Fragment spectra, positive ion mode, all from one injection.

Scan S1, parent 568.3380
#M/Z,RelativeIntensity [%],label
81.071,2,
86.097,18,C5H12N+
104.108,100,C5H14NO+
146.982,20,C2H5NaO4P+
363.291,3,
449.548,3,
509.264,68,
568.339,16,C28H52NNaO7P+ (precursor)
ID: C28H52NNaO7P+; most likely C28H52NO7P as [M+Na]+. No structure assigned. Likely class: Glycerophospholipids. Estimated probability 0.94. It comes off at 346 s.

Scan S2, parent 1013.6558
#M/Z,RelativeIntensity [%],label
86.097,6,C5H12N+
104.108,100,C5H14NO+
104.134,5,
116.085,4,
123.830,5,
208.796,5,
313.275,9,
348.896,5,
447.699,6,
459.248,53,
518.323,62,C24H50NNaO7P+
545.250,6,
742.284,5,
ID: The ion is C48H100N2NaO14P2+. Likely class: Glycerophospholipids. Estimated probability 0.99. It comes off at 347 s.

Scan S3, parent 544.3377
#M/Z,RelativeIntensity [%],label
79.055,1,
81.071,6,C6H9+
83.086,6,C6H11+
85.102,1,
86.097,31,C5H12N+
93.070,3,
95.086,6,C7H11+
97.102,5,C7H13+
104.107,3,
107.086,2,
109.102,4,
111.117,2,
121.102,5,C9H13+
123.117,1,
135.117,4,C10H15+
146.982,100,C2H5NaO4P+
149.133,2,
265.253,1,
339.290,37,C19H40NaO3+
361.272,3,
485.264,57,C23H43NaO7P+ (C3H9N lost)
544.338,27,C26H52NNaO7P+ (precursor)
ID: The ion is C26H52NNaO7P+. Likely class: Glycerophospholipids. Estimated probability 0.99. It comes off at 350 s.

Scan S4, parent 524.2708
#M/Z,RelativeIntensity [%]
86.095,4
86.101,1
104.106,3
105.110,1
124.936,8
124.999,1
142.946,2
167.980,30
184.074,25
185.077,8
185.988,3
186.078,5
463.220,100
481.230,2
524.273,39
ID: Not annotated. It comes off at 354 s.

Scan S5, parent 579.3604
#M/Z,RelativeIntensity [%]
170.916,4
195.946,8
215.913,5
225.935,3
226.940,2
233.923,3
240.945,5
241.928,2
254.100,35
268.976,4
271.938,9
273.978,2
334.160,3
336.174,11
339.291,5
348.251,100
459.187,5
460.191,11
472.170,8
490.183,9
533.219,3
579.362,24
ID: No confident match or formula. It comes off at 355 s.

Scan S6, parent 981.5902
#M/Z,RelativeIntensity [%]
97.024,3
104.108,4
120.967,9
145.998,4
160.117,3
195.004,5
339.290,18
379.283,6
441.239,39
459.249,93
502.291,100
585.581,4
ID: No confident match or formula. It comes off at 356 s.

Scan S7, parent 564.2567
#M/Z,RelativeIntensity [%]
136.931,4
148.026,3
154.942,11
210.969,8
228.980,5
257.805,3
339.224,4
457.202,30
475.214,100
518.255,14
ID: Unknown. It comes off at 356 s.

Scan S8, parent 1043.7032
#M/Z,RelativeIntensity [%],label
86.097,16,C5H12N+
104.108,89,C5H14NO+
125.000,6,C2H6O4P+
184.074,100,C5H15NO4P+
258.111,1,
339.291,1,
445.273,1,
504.345,14,
522.356,63,
ID: The ion is C52H105N2O14P2+. Likely class: Glycerophospholipids. Estimated probability 0.99. It comes off at 359 s.

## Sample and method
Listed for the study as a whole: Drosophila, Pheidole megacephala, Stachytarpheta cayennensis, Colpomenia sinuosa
Mass spectrometer: Q Exactive
Run details: extract: methanol-water (4:1); method: C18 reverse phase, positive mode, Q Exactive; material: insect; latitude and longitude as deposited: 21.64 N, 158.05 W
Title: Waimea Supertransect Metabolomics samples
